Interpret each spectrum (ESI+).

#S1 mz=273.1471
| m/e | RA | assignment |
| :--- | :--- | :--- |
| 95.0856 | 7 | C7H11+ (loss of C10H10O3) |
| 107.0859 | 6 | C8H11+ (loss of C9H10O3) |
| 133.0646 | 15 | C9H9O+ (loss of C8H12O2) |
| 153.0906 | 7 | C9H13O2+ (loss of C8H8O) |
| 171.0798 | 18 | C12H11O+ (loss of C5H10O2) |
| 197.0955 | 25 | C14H13O+ (loss of C3H8O2) |
| 227.1422 | 100 | C16H19O+ (loss of CH2O2) |
| 228.1456 | 12 |  |
| 255.1383 | 9 | C17H19O2+ (loss of H2O) |
| 273.1475 | 14 | C17H21O3+ (precursor) |
Best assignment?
Composition C17H21O3+; not identified further. Observed at 498 s.

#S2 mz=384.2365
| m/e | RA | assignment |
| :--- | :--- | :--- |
| 107.0855 | 34 | C8H11+ |
| 167.1063 | 82 | C10H15O2+ |
| 239.1800 | 24 | C18H23+ (loss of C2H11NO6) |
| 257.1899 | 54 | C18H25O+ (loss of C2H9NO5) |
| 267.1746 | 24 | C19H23O+ (loss of CH11NO5) |
| 285.1839 | 100 | C19H25O2+ (loss of CH9NO4) |
| 303.1940 | 77 | C19H27O3+ (loss of CH7NO3) |
| 321.2051 | 24 | C19H29O4+ (loss of CH5NO2) |
| 331.1899 | 33 | C20H27O4+ (loss of 2 H2O + NH3) |
| 349.2003 | 33 | C20H29O5+ (loss of H2O + NH3) |
Identity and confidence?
Ion C20H34NO6+, likely [M+NH4]+ of C20H30O6; structure open. Observed at 500 s.

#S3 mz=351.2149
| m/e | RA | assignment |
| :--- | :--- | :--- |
| 107.0857 | 14 | C8H11+ |
| 145.1006 | 14 | C11H13+ |
| 251.1783 | 35 | C19H23+ (loss of CH8O5) |
| 269.1897 | 29 | C19H25O+ (loss of CH6O4) |
| 287.2001 | 30 | C19H27O2+ (loss of CH2O2 + H2O) |
| 297.1826 | 28 |  |
| 315.1935 | 100 | C20H27O3+ (loss of 2 H2O) |
| 316.1969 | 39 |  |
| 333.2045 | 26 | C20H29O4+ (loss of H2O) |
| 351.2137 | 21 | C20H31O5+ (precursor) |
Annotation?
Ion C20H31O5+, likely [M+H]+ of C20H30O5; structure open. Observed at 500 s.

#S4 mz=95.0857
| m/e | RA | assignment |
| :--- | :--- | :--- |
| 55.0549 | 8 | C4H7+ (loss of C3H4) |
| 64.9661 | 4 |  |
| 67.0548 | 82 | C5H7+ (loss of C2H4) |
| 68.0501 | 6 |  |
| 90.1125 | 5 |  |
| 95.0858 | 100 | C7H11+ (precursor) |
Annotation?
Composition C7H11+; not identified further. Observed at 500 s.

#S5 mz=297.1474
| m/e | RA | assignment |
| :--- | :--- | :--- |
| 105.0700 | 7 | C8H9+ (loss of C11H12O3) |
| 107.0491 | 48 | C7H7O+ (loss of C12H14O2) |
| 133.0643 | 100 | C9H9O+ (loss of C10H12O2) |
| 149.0233 | 9 | C8H5O3+ (loss of C11H16) |
| 233.1527 | 22 |  |
| 251.1798 | 7 |  |
What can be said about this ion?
Composition C19H21O3+; not identified further. Observed at 499 s.

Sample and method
The study covers: Bacteria, Fungi
Acquired on: Q Exactive Plus
Preparation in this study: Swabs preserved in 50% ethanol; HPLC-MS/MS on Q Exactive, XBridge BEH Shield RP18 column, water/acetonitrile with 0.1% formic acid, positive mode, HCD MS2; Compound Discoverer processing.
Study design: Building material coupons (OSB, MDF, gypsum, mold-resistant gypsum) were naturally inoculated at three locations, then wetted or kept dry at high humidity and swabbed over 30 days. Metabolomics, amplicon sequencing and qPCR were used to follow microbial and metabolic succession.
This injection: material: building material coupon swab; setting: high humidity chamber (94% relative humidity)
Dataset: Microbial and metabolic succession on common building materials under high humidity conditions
Tags: metabolomics, built environment
